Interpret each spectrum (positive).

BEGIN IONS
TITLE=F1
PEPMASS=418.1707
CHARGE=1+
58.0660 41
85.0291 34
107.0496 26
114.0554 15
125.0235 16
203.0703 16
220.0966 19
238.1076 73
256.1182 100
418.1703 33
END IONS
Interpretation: C18H28NO10+; most likely C18H27NO10 as [M+H]+. No structure assigned. Confidence 0.95. Collision energy 27.5.
Peak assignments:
  58.0660 C3H8N+
  85.0291 C4H5O2+
  107.0496 C7H7O+
  114.0554 C5H8NO2+
  125.0235 C6H5O3+
  203.0703 C12H11O3+
  220.0966 C12H14NO3+
  238.1076 C12H16NO4+
  256.1182 C12H18NO5+
  418.1703 C18H28NO10+ (precursor)

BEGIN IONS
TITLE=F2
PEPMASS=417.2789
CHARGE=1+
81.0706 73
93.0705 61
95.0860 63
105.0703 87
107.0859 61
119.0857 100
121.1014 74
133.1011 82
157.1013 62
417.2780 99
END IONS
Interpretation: Best ion formula, uncertain: C29H37O2+. Confidence 0.77. Collision energy 27.5.
Peak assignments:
  81.0706 C6H9+
  93.0705 C7H9+
  95.0860 C7H11+
  105.0703 C8H9+
  107.0859 C8H11+
  119.0857 C9H11+
  121.1014 C9H13+
  133.1011 C10H13+
  157.1013 C12H13+
  417.2780 C29H37O2+ (precursor)

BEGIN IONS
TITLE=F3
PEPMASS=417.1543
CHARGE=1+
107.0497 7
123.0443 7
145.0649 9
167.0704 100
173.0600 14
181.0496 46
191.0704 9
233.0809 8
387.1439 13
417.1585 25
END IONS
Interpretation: Ion formula C22H25O8+; adduct and structure open. Confidence 0.99. Collision energy 27.5.
Peak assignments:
  107.0497 C7H7O+
  123.0443 C7H7O2+
  145.0649 C10H9O+
  167.0704 C9H11O3+
  173.0600 C11H9O2+
  181.0496 C9H9O4+
  191.0704 C11H11O3+
  233.0809 C13H13O4+
  387.1439 C21H23O7+
  417.1585 C22H25O8+ (precursor)
Chance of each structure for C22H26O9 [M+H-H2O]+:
  Ciwujiatone, COc1cc(C(=O)C2COC(c3cc(OC)c(O)c(OC)c3)C2CO)cc(OC)c1O: 0.34
  none of these: 0.66

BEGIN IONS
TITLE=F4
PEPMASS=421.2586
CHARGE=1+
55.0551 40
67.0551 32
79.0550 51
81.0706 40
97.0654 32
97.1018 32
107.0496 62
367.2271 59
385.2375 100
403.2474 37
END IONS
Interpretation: Ion formula C24H37O6+; adduct and structure open. Confidence 0.99. Collision energy 27.5.
Peak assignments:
  55.0551 C4H7+
  67.0551 C5H7+
  79.0550 C6H7+
  81.0706 C6H9+
  97.0654 C6H9O+
  97.1018 C7H13+
  107.0496 C7H7O+
  367.2271 C24H31O3+
  385.2375 C24H33O4+

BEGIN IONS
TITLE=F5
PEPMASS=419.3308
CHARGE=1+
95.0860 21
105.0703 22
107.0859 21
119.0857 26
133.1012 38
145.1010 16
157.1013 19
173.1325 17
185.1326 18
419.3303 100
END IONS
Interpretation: Best ion formula, uncertain: C30H43O+. Confidence 0.76. Collision energy 27.5.
Peak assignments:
  95.0860 C7H11+
  105.0703 C8H9+
  107.0859 C8H11+
  119.0857 C9H11+
  133.1012 C10H13+
  145.1010 C11H13+
  157.1013 C12H13+
  173.1325 C13H17+
  185.1326 C14H17+
  419.3303 C30H43O+ (precursor)

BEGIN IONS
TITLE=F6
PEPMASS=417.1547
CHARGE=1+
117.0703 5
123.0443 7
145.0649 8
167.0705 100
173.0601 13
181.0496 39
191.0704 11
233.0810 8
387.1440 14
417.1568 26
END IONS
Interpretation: Ion formula C22H25O8+; adduct and structure open. Confidence 0.99. Collision energy 27.5.
Peak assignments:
  117.0703 C9H9+
  123.0443 C7H7O2+
  145.0649 C10H9O+
  167.0705 C9H11O3+
  173.0601 C11H9O2+
  181.0496 C9H9O4+
  191.0704 C11H11O3+
  233.0810 C13H13O4+
  387.1440 C21H23O7+
  417.1568 C22H25O8+ (precursor)
Chance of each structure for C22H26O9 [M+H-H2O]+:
  Ciwujiatone, COc1cc(C(=O)C2COC(c3cc(OC)c(O)c(OC)c3)C2CO)cc(OC)c1O: 0.34
  none of these: 0.66

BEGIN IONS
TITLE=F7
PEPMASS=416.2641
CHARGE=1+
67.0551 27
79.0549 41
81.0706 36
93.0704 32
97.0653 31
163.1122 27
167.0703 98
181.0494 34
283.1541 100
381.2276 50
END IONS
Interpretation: C21H38NO7+; most likely C21H34O7 as [M+NH4]+. No structure assigned. Confidence 0.98. Collision energy 27.5.
Peak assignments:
  67.0551 C5H7+
  79.0549 C6H7+
  81.0706 C6H9+
  93.0704 C7H9+
  97.0653 C6H9O+
  163.1122 C11H15O+
  167.0703 C9H11O3+
  181.0494 C9H9O4+
  283.1541 C15H23O5+
  381.2276 C21H33O6+

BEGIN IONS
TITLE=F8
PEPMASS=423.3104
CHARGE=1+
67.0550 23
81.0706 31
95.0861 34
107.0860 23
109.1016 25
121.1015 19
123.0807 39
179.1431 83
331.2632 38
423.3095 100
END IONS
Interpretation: Level 3: related to MG 18:3, with +C4H6O (+70.0419 Da). (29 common, 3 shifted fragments) Formula C25H42O5, [M+H]+. The scaffold is a hypothesis. Collision energy 27.5.
Peak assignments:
  67.0550 C5H7+
  81.0706 C6H9+
  95.0861 C7H11+
  107.0860 C8H11+
  109.1016 C8H13+
  121.1015 C9H13+
  179.1431 C12H19O+
  331.2632 C22H35O2+
  423.3095 C25H43O5+ (precursor)

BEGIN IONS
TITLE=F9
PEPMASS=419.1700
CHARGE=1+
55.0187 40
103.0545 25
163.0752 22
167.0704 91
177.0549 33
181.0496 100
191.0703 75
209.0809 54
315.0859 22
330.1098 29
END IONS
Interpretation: Ion formula C22H27O8+; adduct and structure open. Confidence 1.00. Collision energy 27.5.
Peak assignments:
  55.0187 C3H3O+
  103.0545 C8H7+
  163.0752 C10H11O2+
  167.0704 C9H11O3+
  177.0549 C10H9O3+
  181.0496 C9H9O4+
  191.0703 C11H11O3+
  209.0809 C11H13O4+
  330.1098 C18H18O6+•
Chance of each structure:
  syringaresinol, COc1cc(C2OCC3C(c4cc(OC)c(O)c(OC)c4)OCC23)cc(OC)c1O as [M+H]+: 0.14
  COc1cc(C(O)C(CO)Oc2c(OC)cc(C=CCO)cc2OC)cc(OC)c1O as [M+H-H2O]+: 0.04
  COc1cc(C2OC(c3cc(OC)c(O)c(OC)c3)C(CO)C2CO)cc(OC)c1O as [M+H-H2O]+: 0.04
  none of these: 0.78

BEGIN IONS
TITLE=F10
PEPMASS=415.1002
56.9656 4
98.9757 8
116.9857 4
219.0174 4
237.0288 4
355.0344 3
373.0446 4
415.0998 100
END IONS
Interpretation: No confident match or formula. Collision energy 27.5.

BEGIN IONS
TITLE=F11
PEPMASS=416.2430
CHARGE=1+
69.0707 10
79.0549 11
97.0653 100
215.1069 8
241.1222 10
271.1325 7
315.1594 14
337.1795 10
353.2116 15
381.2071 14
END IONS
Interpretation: C24H34NO5+; most likely C24H30O5 as [M+NH4]+. No structure assigned. Confidence 0.98. Collision energy 27.5.
Peak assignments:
  69.0707 C5H9+
  79.0549 C6H7+
  97.0653 C6H9O+
  215.1069 C14H15O2+
  241.1222 C16H17O2+
  315.1594 C19H23O4+
  353.2116 C23H29O3+
  381.2071 C24H29O4+

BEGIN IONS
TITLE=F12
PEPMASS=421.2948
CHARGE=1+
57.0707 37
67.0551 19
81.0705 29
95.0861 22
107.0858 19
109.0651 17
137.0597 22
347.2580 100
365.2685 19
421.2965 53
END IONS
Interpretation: Ion formula C25H41O5+; adduct and structure open. Confidence 0.98. Collision energy 27.5.
Peak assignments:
  57.0707 C4H9+
  67.0551 C5H7+
  81.0705 C6H9+
  95.0861 C7H11+
  107.0858 C8H11+
  109.0651 C7H9O+
  137.0597 C8H9O2+
  347.2580 C22H35O3+
  365.2685 C22H37O4+
  421.2965 C25H41O5+ (precursor)

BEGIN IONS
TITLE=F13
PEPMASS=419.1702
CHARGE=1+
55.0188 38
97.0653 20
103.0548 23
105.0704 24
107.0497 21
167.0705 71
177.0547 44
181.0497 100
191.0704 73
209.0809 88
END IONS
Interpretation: Ion formula C22H27O8+; adduct and structure open. Confidence 1.00. Collision energy 27.5.
Peak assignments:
  55.0188 C3H3O+
  97.0653 C6H9O+
  103.0548 C8H7+
  105.0704 C8H9+
  107.0497 C7H7O+
  167.0705 C9H11O3+
  177.0547 C10H9O3+
  181.0497 C9H9O4+
  191.0704 C11H11O3+
  209.0809 C11H13O4+
Chance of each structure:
  syringaresinol, COc1cc(C2OCC3C(c4cc(OC)c(O)c(OC)c4)OCC23)cc(OC)c1O as [M+H]+: 0.14
  COc1cc(C(O)C(CO)Oc2c(OC)cc(C=CCO)cc2OC)cc(OC)c1O as [M+H-H2O]+: 0.04
  COc1cc(C2OC(c3cc(OC)c(O)c(OC)c3)C(CO)C2CO)cc(OC)c1O as [M+H-H2O]+: 0.04
  none of these: 0.78

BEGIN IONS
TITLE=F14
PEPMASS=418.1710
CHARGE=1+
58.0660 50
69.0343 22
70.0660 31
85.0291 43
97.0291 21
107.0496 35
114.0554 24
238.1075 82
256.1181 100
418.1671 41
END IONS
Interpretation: C18H28NO10+; most likely C18H27NO10 as [M+H]+. No structure assigned. Confidence 0.94. Collision energy 27.5.
Peak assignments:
  58.0660 C3H8N+
  69.0343 C4H5O+
  70.0660 C4H8N+
  85.0291 C4H5O2+
  97.0291 C5H5O2+
  107.0496 C7H7O+
  114.0554 C5H8NO2+
  238.1075 C12H16NO4+
  256.1181 C12H18NO5+
  418.1671 C18H28NO10+ (precursor)

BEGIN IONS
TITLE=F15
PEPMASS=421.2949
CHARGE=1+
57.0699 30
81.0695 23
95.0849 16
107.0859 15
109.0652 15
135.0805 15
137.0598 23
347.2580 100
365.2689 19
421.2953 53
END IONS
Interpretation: Ion formula C25H41O5+; adduct and structure open. Confidence 0.98. Collision energy 27.5.
Peak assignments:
  57.0699 C4H9+
  81.0695 C6H9+
  95.0849 C7H11+
  107.0859 C8H11+
  109.0652 C7H9O+
  135.0805 C9H11O+
  137.0598 C8H9O2+
  347.2580 C22H35O3+
  365.2689 C22H37O4+
  421.2953 C25H41O5+ (precursor)

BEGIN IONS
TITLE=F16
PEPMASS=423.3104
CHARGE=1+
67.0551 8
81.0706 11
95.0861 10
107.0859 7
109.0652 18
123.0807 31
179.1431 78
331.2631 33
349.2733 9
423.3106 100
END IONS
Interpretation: C25H43O5+; most likely C25H42O5 as [M+H]+. No structure assigned. Confidence 0.83. Collision energy 27.5.
Peak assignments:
  67.0551 C5H7+
  81.0706 C6H9+
  95.0861 C7H11+
  107.0859 C8H11+
  109.0652 C7H9O+
  123.0807 C8H11O+
  179.1431 C12H19O+
  331.2631 C22H35O2+
  423.3106 C25H43O5+ (precursor)
Chance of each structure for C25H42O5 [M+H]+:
  CCCCCc1oc(C=CCCCCCCCCC(=O)OCC(O)CO)c(C)c1C (in silico): 0.16
  none of these: 0.84

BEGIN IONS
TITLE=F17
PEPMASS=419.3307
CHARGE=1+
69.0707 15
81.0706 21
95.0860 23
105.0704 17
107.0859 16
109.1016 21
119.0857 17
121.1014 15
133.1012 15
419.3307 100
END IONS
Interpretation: Ion formula C30H43O+; adduct and structure open. Confidence 0.92. Collision energy 27.5.
Peak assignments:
  69.0707 C5H9+
  81.0706 C6H9+
  95.0860 C7H11+
  105.0704 C8H9+
  107.0859 C8H11+
  109.1016 C8H13+
  119.0857 C9H11+
  121.1014 C9H13+
  133.1012 C10H13+
  419.3307 C30H43O+ (precursor)

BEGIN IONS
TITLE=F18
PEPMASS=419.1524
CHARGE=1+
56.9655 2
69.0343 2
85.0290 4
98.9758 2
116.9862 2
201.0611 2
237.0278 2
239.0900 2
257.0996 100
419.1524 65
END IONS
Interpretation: C16H28NaO11+; most likely C16H28O11 as [M+Na]+. No structure assigned. Confidence 0.96. Collision energy 27.5.
Peak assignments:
  257.0996 C10H18NaO6+
  419.1524 C16H28NaO11+ (precursor)

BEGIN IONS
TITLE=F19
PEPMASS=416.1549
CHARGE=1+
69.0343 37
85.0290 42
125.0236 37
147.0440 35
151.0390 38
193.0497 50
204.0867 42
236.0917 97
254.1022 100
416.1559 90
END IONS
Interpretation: Ion formula C18H26NO10+; adduct and structure open. Confidence 0.92. Collision energy 27.5.
Peak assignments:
  69.0343 C4H5O+
  85.0290 C4H5O2+
  125.0236 C6H5O3+
  147.0440 C9H7O2+
  151.0390 C8H7O3+
  193.0497 C10H9O4+
  204.0867 C8H14NO5+
  236.0917 C12H14NO4+
  254.1022 C12H16NO5+
  416.1559 C18H26NO10+ (precursor)

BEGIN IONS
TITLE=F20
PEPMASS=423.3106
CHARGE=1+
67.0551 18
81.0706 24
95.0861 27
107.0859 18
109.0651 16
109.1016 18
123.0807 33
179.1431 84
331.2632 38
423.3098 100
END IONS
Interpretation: Level 3: related to MG 18:3, with +C4H6O (+70.0419 Da). 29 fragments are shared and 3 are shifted. Likely C25H42O5, observed as [M+H]+. Treat the relationship as a lead only. Collision energy 27.5.
Peak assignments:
  67.0551 C5H7+
  81.0706 C6H9+
  95.0861 C7H11+
  107.0859 C8H11+
  109.1016 C8H13+
  179.1431 C12H19O+
  331.2632 C22H35O2+
  423.3098 C25H43O5+ (precursor)

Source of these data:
Species named by the depositors: Hydrangea macrophylla
Mass spectrometer: Q Exactive
Title: Reference metabolome of Hydrangea macrophylla, several tissues, redundant spectra removed
